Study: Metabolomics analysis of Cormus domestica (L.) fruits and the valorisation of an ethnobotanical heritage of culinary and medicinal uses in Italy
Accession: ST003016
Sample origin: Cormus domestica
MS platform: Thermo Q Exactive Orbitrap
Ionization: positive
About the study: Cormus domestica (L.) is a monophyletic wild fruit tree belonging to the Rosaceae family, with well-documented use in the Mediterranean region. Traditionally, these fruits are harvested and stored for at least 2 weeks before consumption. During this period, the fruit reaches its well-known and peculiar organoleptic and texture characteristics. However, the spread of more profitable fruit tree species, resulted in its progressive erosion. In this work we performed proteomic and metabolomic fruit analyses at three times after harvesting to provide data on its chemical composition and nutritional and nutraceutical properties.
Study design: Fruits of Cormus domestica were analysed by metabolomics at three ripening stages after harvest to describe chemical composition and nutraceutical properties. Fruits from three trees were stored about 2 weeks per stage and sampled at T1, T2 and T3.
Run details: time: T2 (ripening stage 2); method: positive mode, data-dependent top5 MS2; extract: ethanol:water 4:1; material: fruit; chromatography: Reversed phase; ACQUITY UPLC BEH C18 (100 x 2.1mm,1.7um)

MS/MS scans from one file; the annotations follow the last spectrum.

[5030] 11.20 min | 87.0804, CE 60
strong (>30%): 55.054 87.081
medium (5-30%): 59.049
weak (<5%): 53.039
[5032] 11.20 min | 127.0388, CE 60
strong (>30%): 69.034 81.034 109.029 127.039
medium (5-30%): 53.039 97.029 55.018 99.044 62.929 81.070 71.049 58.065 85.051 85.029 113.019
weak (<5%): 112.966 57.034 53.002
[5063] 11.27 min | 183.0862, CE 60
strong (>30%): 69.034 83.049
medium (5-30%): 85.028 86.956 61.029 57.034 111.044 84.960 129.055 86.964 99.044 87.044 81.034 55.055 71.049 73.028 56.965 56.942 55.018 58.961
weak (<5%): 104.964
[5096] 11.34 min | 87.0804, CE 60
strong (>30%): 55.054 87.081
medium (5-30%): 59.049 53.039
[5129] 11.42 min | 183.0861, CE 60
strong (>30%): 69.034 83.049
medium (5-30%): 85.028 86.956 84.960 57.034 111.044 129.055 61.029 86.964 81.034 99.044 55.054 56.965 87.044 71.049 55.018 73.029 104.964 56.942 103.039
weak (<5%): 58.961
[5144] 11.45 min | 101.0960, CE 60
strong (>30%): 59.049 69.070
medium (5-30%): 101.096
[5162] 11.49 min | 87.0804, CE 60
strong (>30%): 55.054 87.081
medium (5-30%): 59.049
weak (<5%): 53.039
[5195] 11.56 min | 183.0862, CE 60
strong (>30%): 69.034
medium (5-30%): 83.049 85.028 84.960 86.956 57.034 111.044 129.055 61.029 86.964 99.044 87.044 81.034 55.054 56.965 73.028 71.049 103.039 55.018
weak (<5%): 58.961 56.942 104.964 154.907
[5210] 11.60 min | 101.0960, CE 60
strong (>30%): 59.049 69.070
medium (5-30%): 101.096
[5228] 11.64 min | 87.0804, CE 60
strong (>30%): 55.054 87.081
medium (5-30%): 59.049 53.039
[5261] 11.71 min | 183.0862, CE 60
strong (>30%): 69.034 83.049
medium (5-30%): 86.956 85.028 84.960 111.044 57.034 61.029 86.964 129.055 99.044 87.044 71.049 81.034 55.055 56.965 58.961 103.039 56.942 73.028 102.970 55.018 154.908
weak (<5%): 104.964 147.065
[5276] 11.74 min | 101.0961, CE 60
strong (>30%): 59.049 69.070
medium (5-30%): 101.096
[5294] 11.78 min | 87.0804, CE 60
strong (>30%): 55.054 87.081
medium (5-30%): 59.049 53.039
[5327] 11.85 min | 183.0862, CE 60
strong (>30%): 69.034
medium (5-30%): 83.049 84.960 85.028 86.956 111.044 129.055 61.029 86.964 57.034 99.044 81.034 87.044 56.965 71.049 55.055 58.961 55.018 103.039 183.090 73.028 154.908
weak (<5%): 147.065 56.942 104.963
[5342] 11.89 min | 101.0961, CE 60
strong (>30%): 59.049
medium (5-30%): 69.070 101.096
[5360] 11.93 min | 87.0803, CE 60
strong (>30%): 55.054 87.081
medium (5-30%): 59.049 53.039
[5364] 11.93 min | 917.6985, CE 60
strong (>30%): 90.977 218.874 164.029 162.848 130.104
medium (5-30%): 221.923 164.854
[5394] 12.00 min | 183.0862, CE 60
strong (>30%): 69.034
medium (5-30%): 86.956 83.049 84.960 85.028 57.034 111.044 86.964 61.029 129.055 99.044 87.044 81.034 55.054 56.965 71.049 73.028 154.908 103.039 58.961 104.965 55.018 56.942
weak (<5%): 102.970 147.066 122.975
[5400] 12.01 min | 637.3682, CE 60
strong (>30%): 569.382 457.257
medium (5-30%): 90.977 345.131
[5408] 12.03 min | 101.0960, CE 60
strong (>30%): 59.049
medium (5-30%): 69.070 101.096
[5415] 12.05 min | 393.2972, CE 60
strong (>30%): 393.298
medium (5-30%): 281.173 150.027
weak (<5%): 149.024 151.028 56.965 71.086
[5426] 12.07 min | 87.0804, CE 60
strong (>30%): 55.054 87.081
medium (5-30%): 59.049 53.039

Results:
5030 (87.0804): Likely formula C5H10O ([M+H]+, ion C5H11O+).
Structure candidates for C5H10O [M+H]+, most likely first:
- Pentanal, CCCCC=O: 6%
- 2-Pentanone, CCCC(C)=O: 5%
- Isovaleraldehyde, CC(C)CC=O: 5%
- other: 84%
Peak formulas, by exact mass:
- 53.039 C4H5+ (CH6O lost)
- 55.054 C4H7+ (CH4O lost)
- 59.049 C3H7O+ (C2H4 lost)
- 87.081 precursor
5032 (127.0388): Ion formula C6H7O3+; adduct and structure open. Likely class: Organooxygen compounds.
Peak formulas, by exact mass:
- 53.002 C3HO+ (C3H6O2 lost)
- 53.039 C4H5+ (C2H2O3 lost)
- 55.018 C3H3O+ (C3H4O2 lost)
- 57.034 C3H5O+ (C3H2O2 lost)
- 69.034 C4H5O+ (C2H2O2 lost)
- 71.049 C4H7O+ (C2O2 lost)
- 81.034 C5H5O+ (CH2O2 lost)
- 85.029 C4H5O2+ (C2H2O lost)
- 97.029 C5H5O2+ (CH2O lost)
- 99.044 C5H7O2+ (CO lost)
- 109.029 C6H5O2+ (H2O lost)
- 127.039 precursor
5063 (183.0862): Level 3: C6H14O6 | [M+H]+ | Mannitol or isomer | C(O)C(O)C(O)C(O)C(O)CO. (Organooxygen compounds).
Peak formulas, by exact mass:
- 55.018 C3H3O+
- 55.055 C4H7+
- 57.034 C3H5O+
- 61.029 C2H5O2+
- 69.034 C4H5O+
- 71.049 C4H7O+
- 73.028 C3H5O2+
- 81.034 C5H5O+
- 83.049 C5H7O+
- 85.028 C4H5O2+ (C2H10O4 lost)
- 87.044 C4H7O2+ (C2H8O4 lost)
- 99.044 C5H7O2+ (CH8O4 lost)
- 111.044 C6H7O2+ (H8O4 lost)
- 129.055 C6H9O3+ (3 H2O lost)
5096 (87.0804): Likely formula C5H10O ([M+H]+, ion C5H11O+). Likely class: Organooxygen compounds.
Structure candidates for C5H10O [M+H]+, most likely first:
- Pentanal, CCCCC=O: 6%
- 2-Pentanone, CCCC(C)=O: 5%
- Isovaleraldehyde, CC(C)CC=O: 5%
- other: 84%
Peak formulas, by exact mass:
- 53.039 C4H5+ (CH6O lost)
- 55.054 C4H7+ (CH4O lost)
- 59.049 C3H7O+ (C2H4 lost)
- 87.081 precursor
5129 (183.0861): C6H14O6, [M+H]+: Mannitol or an isomer (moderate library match). C(O)C(O)C(O)C(O)C(O)CO.
Peak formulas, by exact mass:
- 55.018 C3H3O+
- 55.054 C4H7+
- 57.034 C3H5O+
- 61.029 C2H5O2+
- 69.034 C4H5O+
- 71.049 C4H7O+
- 73.029 C3H5O2+
- 81.034 C5H5O+
- 83.049 C5H7O+
- 85.028 C4H5O2+ (C2H10O4 lost)
- 87.044 C4H7O2+ (C2H8O4 lost)
- 99.044 C5H7O2+ (CH8O4 lost)
- 103.039 C4H7O3+ (C2H8O3 lost)
- 111.044 C6H7O2+ (H8O4 lost)
- 129.055 C6H9O3+ (3 H2O lost)
5144 (101.0960): Ion formula C6H13O+; adduct and structure open. Likely class: Organooxygen compounds.
Peak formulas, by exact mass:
- 59.049 C3H7O+ (C3H6 lost)
- 69.070 C5H9+ (CH4O lost)
- 101.096 precursor
5162 (87.0804): Likely formula C5H10O ([M+H]+, ion C5H11O+). Likely class: Organooxygen compounds.
Structure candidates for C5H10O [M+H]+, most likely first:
- Pentanal, CCCCC=O: 6%
- 2-Pentanone, CCCC(C)=O: 5%
- Isovaleraldehyde, CC(C)CC=O: 5%
- other: 84%
Peak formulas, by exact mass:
- 53.039 C4H5+ (CH6O lost)
- 55.054 C4H7+ (CH4O lost)
- 59.049 C3H7O+ (C2H4 lost)
- 87.081 precursor
5195 (183.0862): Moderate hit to Mannitol, C(O)(C(O)CO)C(O)C(O)CO; C6H14O6 as [M+H]+. The formula is firmer than the structure.
Peak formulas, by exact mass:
- 55.018 C3H3O+
- 55.054 C4H7+
- 57.034 C3H5O+
- 61.029 C2H5O2+
- 69.034 C4H5O+
- 71.049 C4H7O+
- 73.028 C3H5O2+
- 81.034 C5H5O+
- 83.049 C5H7O+
- 85.028 C4H5O2+ (C2H10O4 lost)
- 87.044 C4H7O2+ (C2H8O4 lost)
- 99.044 C5H7O2+ (CH8O4 lost)
- 103.039 C4H7O3+ (C2H8O3 lost)
- 111.044 C6H7O2+ (H8O4 lost)
- 129.055 C6H9O3+ (3 H2O lost)
5210 (101.0960): Ion formula C6H13O+; adduct and structure open. Likely class: Organooxygen compounds.
Peak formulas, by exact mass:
- 59.049 C3H7O+ (C3H6 lost)
- 69.070 C5H9+ (CH4O lost)
- 101.096 precursor
5228 (87.0804): Ion formula C5H11O+; adduct and structure open. Likely class: Organooxygen compounds.
Peak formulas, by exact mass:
- 53.039 C4H5+ (CH6O lost)
- 55.054 C4H7+ (CH4O lost)
- 59.049 C3H7O+ (C2H4 lost)
- 87.081 precursor
5261 (183.0862): Formula C6H14O6, ion [M+H]+. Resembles Mannitol (OCC(O)C(O)C(O)C(O)CO) but not peak for peak; possibly an isomer. (Organooxygen compounds).
Peak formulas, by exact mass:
- 55.018 C3H3O+
- 55.055 C4H7+
- 57.034 C3H5O+
- 61.029 C2H5O2+
- 69.034 C4H5O+
- 71.049 C4H7O+
- 73.028 C3H5O2+
- 81.034 C5H5O+
- 83.049 C5H7O+
- 85.028 C4H5O2+ (C2H10O4 lost)
- 87.044 C4H7O2+ (C2H8O4 lost)
- 99.044 C5H7O2+ (CH8O4 lost)
- 103.039 C4H7O3+ (C2H8O3 lost)
- 111.044 C6H7O2+ (H8O4 lost)
- 129.055 C6H9O3+ (3 H2O lost)
- 147.065 C6H11O4+ (2 H2O lost)
5276 (101.0961): Ion formula C6H13O+; adduct and structure open. Likely class: Organooxygen compounds.
Peak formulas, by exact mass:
- 59.049 C3H7O+ (C3H6 lost)
- 69.070 C5H9+ (CH4O lost)
- 101.096 precursor
5294 (87.0804): Likely formula C5H10O ([M+H]+, ion C5H11O+). Likely class: Organooxygen compounds.
Structure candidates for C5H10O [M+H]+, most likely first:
- Pentanal, CCCCC=O: 6%
- 2-Pentanone, CCCC(C)=O: 5%
- Isovaleraldehyde, CC(C)CC=O: 5%
- other: 84%
Peak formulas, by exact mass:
- 53.039 C4H5+ (CH6O lost)
- 55.054 C4H7+ (CH4O lost)
- 59.049 C3H7O+ (C2H4 lost)
- 87.081 precursor
5327 (183.0862): [M+H]+ of C6H14O6. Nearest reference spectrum Mannitol, OCC(O)C(O)C(O)C(O)CO; the fit is partial, so an isomer is as likely.
Peak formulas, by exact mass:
- 55.018 C3H3O+
- 55.055 C4H7+
- 57.034 C3H5O+
- 61.029 C2H5O2+
- 69.034 C4H5O+
- 71.049 C4H7O+
- 73.028 C3H5O2+
- 81.034 C5H5O+
- 83.049 C5H7O+
- 85.028 C4H5O2+ (C2H10O4 lost)
- 87.044 C4H7O2+ (C2H8O4 lost)
- 99.044 C5H7O2+ (CH8O4 lost)
- 103.039 C4H7O3+ (C2H8O3 lost)
- 111.044 C6H7O2+ (H8O4 lost)
- 129.055 C6H9O3+ (3 H2O lost)
- 147.065 C6H11O4+ (2 H2O lost)
5342 (101.0961): Ion formula C6H13O+; adduct and structure open. Likely class: Organooxygen compounds.
Peak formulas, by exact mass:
- 59.049 C3H7O+ (C3H6 lost)
- 69.070 C5H9+ (CH4O lost)
- 101.096 precursor
5360 (87.0803): Likely formula C5H10O ([M+H]+, ion C5H11O+). Likely class: Organooxygen compounds.
Structure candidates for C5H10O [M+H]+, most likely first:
- Pentanal, CCCCC=O: 6%
- 2-Pentanone, CCCC(C)=O: 5%
- Isovaleraldehyde, CC(C)CC=O: 5%
- other: 84%
Peak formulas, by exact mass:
- 53.039 C4H5+ (CH6O lost)
- 55.054 C4H7+ (CH4O lost)
- 59.049 C3H7O+ (C2H4 lost)
- 87.081 precursor
5364 (917.6985): No confident match or formula.
5394 (183.0862): [M+H]+ of C6H14O6. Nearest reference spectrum Mannitol, OCC(O)C(O)C(O)C(O)CO; the fit is partial, so an isomer is as likely. Class: Organic oxygen compounds / Organooxygen compounds.
Peak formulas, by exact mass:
- 55.018 C3H3O+
- 55.054 C4H7+
- 57.034 C3H5O+
- 61.029 C2H5O2+
- 69.034 C4H5O+
- 71.049 C4H7O+
- 73.028 C3H5O2+
- 81.034 C5H5O+
- 83.049 C5H7O+
- 85.028 C4H5O2+ (C2H10O4 lost)
- 87.044 C4H7O2+ (C2H8O4 lost)
- 99.044 C5H7O2+ (CH8O4 lost)
- 103.039 C4H7O3+ (C2H8O3 lost)
- 111.044 C6H7O2+ (H8O4 lost)
- 129.055 C6H9O3+ (3 H2O lost)
- 147.066 C6H11O4+ (2 H2O lost)
5400 (637.3682): No confident match or formula.
5408 (101.0960): Ion formula C6H13O+; adduct and structure open.
Peak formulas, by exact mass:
- 59.049 C3H7O+ (C3H6 lost)
- 69.070 C5H9+ (CH4O lost)
- 101.096 precursor
5415 (393.2972): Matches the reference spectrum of Di(2-ethylhexyl) adipate. Formula C22H42O4, ion [M+Na]+, structure C(CCC(=O)OCC(CC)CCCC)CC(=O)OCC(CC)CCCC.
Peak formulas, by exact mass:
- 71.086 C5H11+
- 281.173 C14H26NaO4+
- 393.298 precursor
5426 (87.0804): Likely formula C5H10O ([M+H]+, ion C5H11O+). Likely class: Organooxygen compounds.
Structure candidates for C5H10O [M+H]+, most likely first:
- Pentanal, CCCCC=O: 6%
- 2-Pentanone, CCCC(C)=O: 5%
- Isovaleraldehyde, CC(C)CC=O: 5%
- other: 84%
Peak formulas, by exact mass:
- 53.039 C4H5+ (CH6O lost)
- 55.054 C4H7+ (CH4O lost)
- 59.049 C3H7O+ (C2H4 lost)
- 87.081 precursor
